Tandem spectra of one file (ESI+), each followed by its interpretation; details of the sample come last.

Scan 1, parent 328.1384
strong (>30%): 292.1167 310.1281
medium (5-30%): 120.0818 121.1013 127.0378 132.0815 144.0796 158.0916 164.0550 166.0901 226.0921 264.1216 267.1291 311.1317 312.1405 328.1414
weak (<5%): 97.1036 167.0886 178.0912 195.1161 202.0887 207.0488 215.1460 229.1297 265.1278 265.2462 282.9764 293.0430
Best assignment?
Ion formula C15H22NO7+; adduct and structure open. (p = 0.95). Retention 1.7 min.
Peak assignments: 328.1414: C15H22NO7+ precursor; 310.1281: C15H20NO6+ (loss of H2O); 292.1167: C15H18NO5+ (loss of 2 H2O); 226.0921: C7H16NO7+ (loss of C8H6); 164.0550: C5H10NO5+ (loss of C10H12O2); 132.0815: C9H10N+ (loss of C6H12O7); 121.1013: C9H13+

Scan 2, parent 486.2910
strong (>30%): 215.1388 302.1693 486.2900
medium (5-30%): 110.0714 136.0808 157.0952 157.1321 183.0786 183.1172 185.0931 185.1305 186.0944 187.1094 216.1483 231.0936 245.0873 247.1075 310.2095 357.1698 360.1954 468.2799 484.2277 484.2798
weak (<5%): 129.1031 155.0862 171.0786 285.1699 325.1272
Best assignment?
Likely formula C22H39N5O7 ([M+H]+, ion C22H40N5O7+). Class: Polypeptides. (p = 0.92). Retention 2.5 min.
Candidates for C22H39N5O7 [M+H]+, with the chance of each: 0.09 CC(C)CC(N)C(=O)NC(C)C(=O)NC(CO)C(=O)N1CCCC1C(=O)NC(C(=O)O)C(C)C (in silico); 0.03 CC(C)CC(NC(=O)C(C)N)C(=O)NC(CO)C(=O)N1CCCC1C(=O)NC(C(=O)O)C(C)C (in silico); 0.88 none of these
Peak assignments: 486.2900: C22H40N5O7+ precursor; 468.2799: C22H38N5O6+ (loss of H2O); 325.1272: C16H21O7+ (loss of C6H19N5); 310.2095: C11H28N5O5+ (loss of C11H12O2); 285.1699: C15H25O5+; 247.1075: C13H15N2O3+; 245.0873: C8H13N4O5+; 231.0936: C4H15N4O7+; 215.1388: C10H19N2O3+; 185.0931: C8H13N2O3+; 183.1172: C14H15+; 155.0862: C12H11+; 129.1031: C6H13N2O+; 110.0714: C5H8N3+

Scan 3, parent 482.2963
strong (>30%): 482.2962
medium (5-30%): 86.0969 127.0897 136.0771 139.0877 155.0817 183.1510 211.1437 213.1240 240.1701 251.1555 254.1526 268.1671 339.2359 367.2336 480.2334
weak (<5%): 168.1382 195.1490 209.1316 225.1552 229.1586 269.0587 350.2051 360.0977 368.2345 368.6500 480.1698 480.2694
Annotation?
Likely formula C23H39N5O6 ([M+H]+, ion C23H40N5O6+). Class: Polypeptides. (p = 0.95). Retention 2.6 min.
Peak assignments: 482.2962: C23H40N5O6+ precursor; 367.2336: C18H31N4O4+ (loss of C5H9NO2); 350.2051: C13H28N5O6+ (loss of C10H12); 268.1671: C15H24O4+•; 251.1555: C17H19N2+; 240.1701: C12H22N3O2+; 229.1586: C16H21O+; 225.1552: C7H21N4O4+; 213.1240: C10H17N2O3+; 211.1437: C11H19N2O2+; 209.1316: C16H17+; 195.1490: C11H19N2O+; 168.1382: C10H18NO+; 155.0817: C7H11N2O2+; 86.0969: C5H12N+

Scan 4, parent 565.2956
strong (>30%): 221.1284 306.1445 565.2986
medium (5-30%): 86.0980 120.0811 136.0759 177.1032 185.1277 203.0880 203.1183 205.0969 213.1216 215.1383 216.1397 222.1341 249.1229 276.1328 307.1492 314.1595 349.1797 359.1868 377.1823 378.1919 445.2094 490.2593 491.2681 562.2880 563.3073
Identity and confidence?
Likely formula C26H40N6O8 ([M+H]+, ion C26H41N6O8+). Class: Polypeptides. (p = 0.91). Retention 2.8 min.
Peak assignments: 565.2986: C26H41N6O8+ precursor; 445.2094: C22H29N4O6+ (loss of C4H12N2O2); 378.1919: C20H28NO6+ (loss of C6H13N5O2); 377.1823: C18H25N4O5+ (loss of C8H16N2O3); 314.1595: C15H24NO6+; 306.1445: C15H20N3O4+; 249.1229: C13H17N2O3+; 221.1284: C12H17N2O2+; 215.1383: C10H19N2O3+; 205.0969: C11H13N2O2+; 203.1183: C12H15N2O+; 185.1277: C9H17N2O2+; 177.1032: C10H13N2O+; 136.0759: C8H10NO+; 120.0811: C8H10N+

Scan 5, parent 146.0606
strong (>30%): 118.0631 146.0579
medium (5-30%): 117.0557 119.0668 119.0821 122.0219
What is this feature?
Not annotated. Retention 3.1 min.

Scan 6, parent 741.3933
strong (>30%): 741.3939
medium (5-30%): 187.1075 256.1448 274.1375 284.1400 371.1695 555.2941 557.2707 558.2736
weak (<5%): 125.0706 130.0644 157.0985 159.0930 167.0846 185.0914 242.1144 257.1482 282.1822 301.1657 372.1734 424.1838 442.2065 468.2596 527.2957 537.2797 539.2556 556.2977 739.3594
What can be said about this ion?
Likely formula C36H52N8O9 ([M+H]+, ion C36H53N8O9+). Class: Polypeptides. (p = 0.95). Retention 3.5 min.
Candidates for C36H52N8O9 [M+H]+, with the chance of each: 0.12 CCC(C)C(NC(=O)C(C)N)C(=O)N1CCCC1C(=O)NC(Cc1c[nH]c2ccccc12)C(=O)NC(CO)C(=O)N1CCCC1C(=O)NC(C)C(=O)O (in silico); 0.88 none of these
Peak assignments: 741.3939: C36H53N8O9+ precursor; 424.1838: C18H26N5O7+; 284.1400: C16H18N3O2+; 282.1822: C14H24N3O3+; 274.1375: C9H18N6O4+•; 256.1448: C15H18N3O+; 187.1075: C8H15N2O3+; 185.0914: C8H13N2O3+; 167.0846: C13H11+; 130.0644: C9H8N+; 125.0706: C6H9N2O+

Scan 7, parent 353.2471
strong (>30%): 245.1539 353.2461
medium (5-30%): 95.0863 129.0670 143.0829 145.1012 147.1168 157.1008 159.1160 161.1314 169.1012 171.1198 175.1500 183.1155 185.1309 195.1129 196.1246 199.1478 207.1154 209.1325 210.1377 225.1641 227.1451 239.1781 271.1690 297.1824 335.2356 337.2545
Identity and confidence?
Ion formula C24H33O2+; adduct and structure open. (p = 0.98). Retention 5.3 min.
Peak assignments: 353.2461: C24H33O2+ precursor; 335.2356: C24H31O+ (loss of H2O); 271.1690: C18H23O2+ (loss of C6H10); 245.1539: C16H21O2+ (loss of C8H12); 225.1641: C17H21+ (loss of C7H12O2); 209.1325: C16H17+ (loss of C8H16O2); 199.1478: C15H19+ (loss of C9H14O2); 196.1246: C15H16+•; 169.1012: C13H13+ (loss of C11H20O2); 159.1160: C12H15+ (loss of C12H18O2); 157.1008: C12H13+ (loss of C12H20O2); 147.1168: C11H15+; 145.1012: C11H13+; 95.0863: C7H11+

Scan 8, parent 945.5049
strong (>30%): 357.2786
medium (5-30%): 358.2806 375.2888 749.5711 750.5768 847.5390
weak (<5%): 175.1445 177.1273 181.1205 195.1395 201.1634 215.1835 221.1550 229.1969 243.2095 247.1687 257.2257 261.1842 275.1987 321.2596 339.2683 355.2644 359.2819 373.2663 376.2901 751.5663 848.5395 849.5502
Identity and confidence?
Ion formula C48H81O14S2+; adduct and structure open. Class: Steroids and steroid derivatives. (p = 0.99). Retention 5.7 min.
Peak assignments: 847.5390: C48H79O10S+ (loss of H2O4S); 749.5711: C45H81O6S+ (loss of C3O8S); 375.2888: C24H39O3+; 357.2786: C24H37O2+; 201.1634: C15H21+

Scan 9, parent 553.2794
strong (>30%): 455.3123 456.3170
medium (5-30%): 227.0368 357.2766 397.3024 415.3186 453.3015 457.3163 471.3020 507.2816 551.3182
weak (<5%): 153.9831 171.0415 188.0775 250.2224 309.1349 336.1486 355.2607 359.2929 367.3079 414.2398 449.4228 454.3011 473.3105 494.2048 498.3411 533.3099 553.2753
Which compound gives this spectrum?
Ion formula C27H46NaO8S+; adduct and structure open. (p = 0.95). Retention 5.9 min.
Peak assignments: 553.2753: C27H46NaO8S+ precursor; 455.3123: C27H44NaO4+ (loss of H2O4S); 415.3186: C25H44NaO3+ (loss of C2H2O5S); 357.2766: C22H38NaO2+ (loss of C5H8O6S); 355.2607: C22H36NaO2+ (loss of C5H10O6S); 227.0368: C10H11O4S+

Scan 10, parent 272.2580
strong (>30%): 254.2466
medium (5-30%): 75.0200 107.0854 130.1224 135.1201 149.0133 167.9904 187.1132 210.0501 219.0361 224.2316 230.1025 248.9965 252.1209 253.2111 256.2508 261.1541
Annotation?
Ion formula C16H34NO2+; adduct and structure open. (p = 0.99). Retention 6.2 min.
Peak assignments: 254.2466: C16H32NO+ (loss of H2O); 130.1224: C7H16NO+ (loss of C9H18O); 107.0854: C8H11+ (loss of C8H23NO2)

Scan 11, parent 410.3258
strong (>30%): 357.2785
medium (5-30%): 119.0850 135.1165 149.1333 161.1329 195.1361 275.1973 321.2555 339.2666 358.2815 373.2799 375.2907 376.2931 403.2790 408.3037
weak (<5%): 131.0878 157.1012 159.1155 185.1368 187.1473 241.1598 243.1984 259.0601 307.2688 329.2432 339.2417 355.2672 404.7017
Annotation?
Ion formula C24H44NO4+; adduct and structure open. Class: Steroids and steroid derivatives. (p = 1.00). Retention 6.9 min.
Candidates for C24H40O4 [M+NH4]+, with the chance of each: 0.07 Hyodeoxycholic acid, CC(CCC(=O)O)C1CCC2C3CC(O)C4CC(O)CCC4(C)C3CCC12C; 0.04 Deoxycholic acid, CC(CCC(=O)O)C1CCC2C3CCC4CC(O)CCC4(C)C3CC(O)C12C; 0.04 Isodeoxycholic acid, CC(CCC(=O)O)C1CCC2C3C(O)CC4CCCCC4(C)C3CC(O)C12C; 0.03 CC(CC(=O)O)C1CCC2C3CC(O)CC4CC(O)CCC4(C)C3CCC12C; 0.82 none of these
Peak assignments: 375.2907: C24H39O3+ (loss of H2O + NH3); 357.2785: C24H37O2+ (loss of 2 H2O + NH3); 339.2666: C24H35O+ (loss of H9NO3); 161.1329: C12H17+; 149.1333: C11H17+; 135.1165: C10H15+; 119.0850: C9H11+

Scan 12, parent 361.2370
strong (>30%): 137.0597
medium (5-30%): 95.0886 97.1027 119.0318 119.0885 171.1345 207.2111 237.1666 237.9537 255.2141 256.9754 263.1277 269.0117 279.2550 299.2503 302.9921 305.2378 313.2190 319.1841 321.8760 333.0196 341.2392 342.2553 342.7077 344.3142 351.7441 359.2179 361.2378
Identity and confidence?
Ion formula C22H33O4+; adduct and structure open. (p = 0.95). Retention 7.1 min.
Peak assignments: 361.2378: C22H33O4+ precursor; 263.1277: C15H19O4+ (loss of C7H14); 207.2111: C15H27+ (loss of C7H6O4); 137.0597: C8H9O2+

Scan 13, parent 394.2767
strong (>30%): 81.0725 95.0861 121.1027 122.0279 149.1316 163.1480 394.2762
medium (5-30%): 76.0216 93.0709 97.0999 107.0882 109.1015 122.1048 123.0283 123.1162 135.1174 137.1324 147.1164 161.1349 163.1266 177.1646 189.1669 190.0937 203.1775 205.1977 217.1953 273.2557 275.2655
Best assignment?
Likely formula C23H39NO2S ([M+H]+, ion C23H40NO2S+). Class: Prenol lipids. (p = 0.98). Retention 7.8 min.
Candidates for C23H39NO2S [M+H]+, with the chance of each: 0.45 S-geranylgeranyl-cysteine, CC(C)=CCCC(C)=CCCC(C)=CCCC(C)=CCSCC(N)C(=O)O; 0.06 CC(C)=CCCC(C)=CCC(C=C(C)CCC=C(C)C)SCC(N)C(=O)O; 0.06 CC(C)=CCCC(C)=CCCC(C)=CCCC(C)=CCNC(CS)C(=O)O; 0.43 none of these
Peak assignments: 394.2762: C23H40NO2S+ precursor; 217.1953: C16H25+ (loss of C7H15NO2S); 189.1669: C11H25S+; 177.1646: C13H21+; 163.1480: C12H19+; 149.1316: C11H17+; 147.1164: C11H15+; 137.1324: C10H17+; 135.1174: C10H15+; 123.1162: C9H15+; 122.0279: C3H8NO2S+; 109.1015: C8H13+; 95.0861: C7H11+; 76.0216: C2H6NS+

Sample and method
Sample origin: Mus musculus
MS platform: maXis
Preparation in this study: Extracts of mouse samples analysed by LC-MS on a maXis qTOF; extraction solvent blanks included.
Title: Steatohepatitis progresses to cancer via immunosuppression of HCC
Keywords: HCC, NAFLD, NASH
Accession: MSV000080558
